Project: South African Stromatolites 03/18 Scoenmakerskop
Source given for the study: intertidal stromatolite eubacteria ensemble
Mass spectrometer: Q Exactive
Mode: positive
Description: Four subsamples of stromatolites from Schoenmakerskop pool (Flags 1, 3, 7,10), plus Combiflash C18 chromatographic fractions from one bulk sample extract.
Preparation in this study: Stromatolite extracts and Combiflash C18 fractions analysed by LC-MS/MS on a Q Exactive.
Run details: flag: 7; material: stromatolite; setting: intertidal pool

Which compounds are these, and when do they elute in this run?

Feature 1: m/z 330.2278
81.070 (7) (C6H9+), 95.086 (9) (C7H11+), 116.071 (6) (C5H10NO2+)
118.086 (18) (C5H12NO2+), 149.133 (17) (C11H17+), 167.143 (7) (C11H19O+)
194.154 (8) (C12H20NO+), 266.211 (9) (C16H28NO2+), 284.222 (100) (C16H30NO3+)
330.228 (5) (C17H32NO5+ (precursor))
Interpretation: C17H32NO5+; most likely C17H31NO5 as [M+H]+. No structure assigned. Likely class: Carboxylic acids and derivatives. (p = 0.97). Retention 7.66 min.

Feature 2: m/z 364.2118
120.081 (100) (C8H10N+), 135.117 (12) (C10H15+), 153.127 (4) (C10H17O+)
166.086 (22) (C9H12NO2+), 300.195 (5), 318.206 (34) (C19H28NO3+)
364.212 (8) (C20H30NO5+ (precursor))
Interpretation: C20H30NO5+; most likely C20H29NO5 as [M+H]+. No structure assigned. Likely class: Carboxylic acids and derivatives. (p = 0.93). Retention 7.76 min.
Structure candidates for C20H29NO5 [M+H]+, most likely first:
O=C(O)CCCCCCCCCC(=O)NC(Cc1ccccc1)C(=O)O (in silico) (0.16)
other (0.84)

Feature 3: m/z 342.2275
81.070 (7) (C6H9+), 95.085 (12) (C7H11+), 114.055 (13) (C5H8NO2+)
116.071 (100) (C5H10NO2+), 121.101 (5) (C9H13+), 191.143 (5) (C13H19O+)
296.222 (30) (C17H30NO3+), 306.207 (6), 324.218 (11) (C18H30NO4+)
342.227 (40) (C18H32NO5+ (precursor))
Interpretation: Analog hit: 3-hydroxylauroyl proline | CCCCCCCCCC(O)CC(=O)N1CCCC1C(=O)O | [M+H]+ | delta +27.9949 | +CO. (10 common, 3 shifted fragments) That gives C18H31NO5 ([M+H]+). The formula is firmer than the structure. Retention 7.70 min.

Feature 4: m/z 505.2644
83.049 (100) (C5H7O+), 87.044 (6) (C4H7O2+), 101.060 (54) (C5H9O2+)
169.086 (14) (C9H13O3+), 183.102 (9) (C10H15O3+), 201.112 (6) (C10H17O4+)
Interpretation: Ion formula C24H41O11+; adduct and structure open. Likely class: Carboxylic acids and derivatives. (p = 0.96). Retention 8.02 min.

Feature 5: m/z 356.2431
81.070 (11) (C6H9+), 86.097 (100) (C5H12N+), 95.086 (11) (C7H11+)
107.086 (5) (C8H11+), 132.102 (15) (C6H14NO2+), 161.132 (15) (C12H17+)
179.144 (7) (C12H19O+), 206.154 (7) (C13H20NO+), 274.218 (5)
310.238 (61) (C18H32NO3+)
Interpretation: C19H34NO5+; most likely C19H33NO5 as [M+H]+. No structure assigned. Likely class: Carboxylic acids and derivatives. (p = 0.82). Retention 8.22 min.

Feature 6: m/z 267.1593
81.070 (5) (C6H9+), 107.086 (12) (C8H11+), 111.044 (10) (C6H7O2+)
137.060 (100) (C8H9O2+), 175.148 (6) (C13H19+), 185.132 (9) (C14H17+)
203.143 (11) (C14H19O+), 213.127 (7) (C15H17O+), 249.149 (26) (C15H21O3+)
267.159 (28) (C15H23O4+ (precursor))
Interpretation: Ion formula C15H23O4+; adduct and structure open. May be an in-source fragment. (p = 1.00). Retention 7.55 min.

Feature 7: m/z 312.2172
81.070 (10) (C6H9+), 95.086 (12) (C7H11+), 114.055 (7) (C5H8NO2+)
116.071 (100) (C5H10NO2+), 137.132 (7) (C10H17+), 155.143 (4)
266.212 (13) (C16H28NO2+), 294.206 (26) (C17H28NO3+), 312.217 (36) (C17H30NO4+ (precursor))
Interpretation: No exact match. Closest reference: 3-hydroxydecanoyl proline, CCCCCCCC(O)CC(=O)N1CCCC1C(=O)O ([M+H]+ 286.2013), shifted by +26.0157 (+C2H2). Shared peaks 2, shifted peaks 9. That gives C17H29NO4 ([M+H]+). Treat the relationship as a lead only. Retention 7.53 min.

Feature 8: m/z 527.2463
209.078 (16) (C9H14NaO4+), 223.096 (14), 241.105 (11) (C10H18NaO5+)
309.131 (34) (C14H22NaO6+), 323.148 (8) (C15H24NaO6+), 327.142 (15) (C14H24NaO7+)
341.157 (11) (C15H26NaO7+), 409.184 (16) (C19H30NaO8+), 427.196 (14)
527.247 (100) (C24H40NaO11+ (precursor))
Interpretation: C24H40NaO11+; most likely C24H40O11 as [M+Na]+. No structure assigned. (p = 0.98). Retention 8.03 min.

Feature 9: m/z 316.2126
81.070 (17) (C6H9+), 88.039 (12) (C3H6NO2+), 90.055 (100) (C3H8NO2+)
95.086 (25) (C7H11+), 104.071 (11) (C4H10NO2+), 107.086 (11) (C8H11+)
163.149 (14) (C12H19+), 270.206 (50) (C15H28NO3+), 298.201 (11) (C16H28NO4+)
316.212 (35) (C16H30NO5+ (precursor))
Interpretation: C16H30NO5+; most likely C16H29NO5 as [M+H]+. No structure assigned. (p = 0.95). Retention 7.49 min.

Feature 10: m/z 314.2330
81.070 (7) (C6H9+), 83.086 (4) (C6H11+), 95.086 (7) (C7H11+)
97.101 (4) (C7H13+), 116.071 (100) (C5H10NO2+), 118.086 (31) (C5H12NO2+)
250.217 (11) (C16H28NO+), 268.227 (7) (C16H30NO2+), 296.222 (56) (C17H30NO3+)
314.233 (20) (C17H32NO4+ (precursor))
Interpretation: Ion formula C17H32NO4+; adduct and structure open. Likely class: Carboxylic acids and derivatives. (p = 1.00). Retention 8.12 min.

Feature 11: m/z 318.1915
83.049 (100) (C5H7O+), 101.060 (49) (C5H9O2+), 183.102 (20) (C10H15O3+)
201.112 (9) (C10H17O4+), 301.165 (5) (C15H25O6+)
Interpretation: Ion formula C15H28NO6+; adduct and structure open. (p = 1.00). Retention 8.05 min.

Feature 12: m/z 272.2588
86.060 (5) (C4H8NO+), 100.076 (14) (C5H10NO+), 254.248 (100) (C16H32NO+)
272.259 (33) (C16H34NO2+ (precursor))
Interpretation: C16H34NO2+; most likely C16H33NO2 as [M+H]+. No structure assigned. (p = 0.81). Retention 7.79 min.
Structure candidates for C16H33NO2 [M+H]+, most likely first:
CCCCCCCCCCCCN1CCOC(O)C1 (in silico) (0.11)
other (0.89)

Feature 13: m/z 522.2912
83.049 (100) (C5H7O+), 101.060 (57) (C5H9O2+), 169.086 (6) (C9H13O3+)
183.102 (17) (C10H15O3+), 187.096 (4) (C9H15O4+), 201.112 (10) (C10H17O4+)
301.165 (5) (C15H25O6+)
Interpretation: C24H44NO11+; most likely C24H40O11 as [M+NH4]+. No structure assigned. Likely class: Carboxylic acids and derivatives. (p = 0.99). Retention 7.96 min.

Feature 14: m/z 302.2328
83.049 (8), 83.086 (17) (C6H11+), 86.097 (11)
107.086 (7) (C8H11+), 118.086 (100) (C5H12NO2+), 149.133 (18) (C11H17+)
238.217 (16) (C15H28NO+), 256.227 (7), 284.222 (56) (C16H30NO3+)
302.233 (8) (C16H32NO4+ (precursor))
Interpretation: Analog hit: 3-hydroxyundecanoyl glycine | CCCCCCCCC(O)CC(=O)NCC(=O)O | [M+H]+ | delta +42.0470 | +C3H6. (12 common, 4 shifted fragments) So [M+H]+ of C16H31NO4. Suggests C3H6 more (longer chain). Treat the relationship as a lead only. Retention 7.74 min.

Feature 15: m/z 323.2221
119.085 (19) (C9H11+), 133.101 (25) (C10H13+), 147.117 (30) (C11H15+)
157.101 (18) (C12H13+), 171.116 (19) (C13H15+), 189.164 (56) (C14H21+)
203.180 (25) (C15H23+), 213.164 (66) (C16H21+), 231.175 (100) (C16H23O+)
323.222 (23) (C19H31O4+ (precursor))
Interpretation: Ion formula C19H31O4+; adduct and structure open. (p = 1.00). Retention 7.99 min.

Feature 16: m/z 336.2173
91.054 (8) (C7H7+), 93.070 (9) (C7H9+), 105.070 (7) (C8H9+)
114.055 (13) (C5H8NO2+), 116.071 (100) (C5H10NO2+), 119.086 (13) (C9H11+)
161.133 (19) (C12H17+), 203.143 (8) (C14H19O+), 318.207 (18) (C19H28NO3+)
336.216 (16) (C19H30NO4+ (precursor))
Interpretation: C19H30NO4+; most likely C19H29NO4 as [M+H]+. No structure assigned. Likely class: Carboxylic acids and derivatives. (p = 0.81). Retention 7.85 min.

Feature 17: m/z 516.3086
86.097 (18) (C5H12N+), 104.107 (81) (C5H14NO+), 125.000 (9) (C2H6O4P+)
184.073 (100) (C5H15NO4P+), 498.300 (7) (C26H45NO6P+), 516.308 (17) (C26H47NO7P+ (precursor))
Interpretation: Fragments are those of a lysophosphatidylcholine. Mass fits LPC 18:4, C26H46NO7P, as [M+H]+. Retention 8.25 min.

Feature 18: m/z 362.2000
81.070 (11) (C6H9+), 95.086 (11) (C7H11+), 104.053 (100) (C4H10NS+)
133.032 (31) (C5H9O2S+), 149.133 (19) (C11H17+), 150.058 (59) (C5H12NO2S+)
194.154 (10) (C12H20NO+), 268.191 (16) (C15H26NO3+), 314.196 (23) (C16H28NO5+)
316.194 (41) (C16H30NO3S+)
Interpretation: C17H32NO5S+; most likely C17H31NO5S as [M+H]+. No structure assigned. Likely class: Carboxylic acids and derivatives. (p = 0.99). Retention 7.90 min.

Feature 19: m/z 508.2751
83.049 (100) (C5H7O+), 87.044 (10) (C4H7O2+), 101.060 (51) (C5H9O2+)
155.070 (5) (C8H11O3+), 169.086 (24) (C9H13O3+), 183.102 (11) (C10H15O3+)
187.096 (8) (C9H15O4+), 201.113 (6) (C10H17O4+), 287.149 (6) (C14H23O6+)
Interpretation: C23H42NO11+; most likely C23H38O11 as [M+NH4]+. No structure assigned. Likely class: Carboxylic acids and derivatives. (p = 1.00). Retention 7.52 min.

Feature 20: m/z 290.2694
86.060 (2) (C4H8NO+), 88.076 (6) (C4H10NO+), 90.977 (2)
118.086 (2) (C5H12NO2+), 122.081 (6) (C4H12NO3+), 199.059 (2)
242.248 (37) (C15H32NO+), 262.088 (2), 272.259 (3) (C16H34NO2+)
290.269 (100) (C16H36NO3+ (precursor))
Interpretation: C16H36NO3+; most likely C16H35NO3 as [M+H]+. No structure assigned. Likely class: Organonitrogen compounds. (p = 0.79). Retention 7.74 min.
Structure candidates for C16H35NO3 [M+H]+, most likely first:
N,N-bis(2-hydroxyethyl)dodecan-1-amine oxide, CCCCCCCCCCCC[N+]([O-])(CCO)CCO (0.30)
other (0.70)

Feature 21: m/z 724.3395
87.044 (13) (C4H7O2+), 155.070 (100) (C8H11O3+), 173.081 (10) (C8H13O4+)
241.108 (15) (C12H17O5+), 259.118 (16) (C12H19O6+), 345.156 (9)
449.204 (6)
Interpretation: C32H54NO17+; most likely C32H50O17 as [M+NH4]+. No structure assigned. Likely class: Carboxylic acids and derivatives. (p = 0.99). Retention 8.00 min.
Structure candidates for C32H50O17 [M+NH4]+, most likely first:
CC(O)CC(=O)OC(C)CC(=O)OC(C)CC(=O)OC(C)CC(=O)OC(C)CC(=O)OC(C)CC(=O)OC(C)CC(=O)OC(C)CC(=O)O (in silico) (0.24)
other (0.76)

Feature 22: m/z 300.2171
83.086 (5) (C6H11+), 114.055 (5) (C5H8NO2+), 116.071 (100) (C5H10NO2+)
149.133 (4) (C11H17+), 236.201 (5) (C15H26NO+), 282.206 (50) (C16H28NO3+)
300.217 (22) (C16H30NO4+ (precursor))
Interpretation: C16H30NO4+; most likely C16H29NO4 as [M+H]+. No structure assigned. Likely class: Carboxylic acids and derivatives. (p = 0.97). Retention 7.55 min.
Structure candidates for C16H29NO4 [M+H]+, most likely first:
3-hydroxyundecanoyl proline, CCCCCCCCC(O)CC(=O)N1CCCC1C(=O)O (in silico) (0.09)
other (0.91)
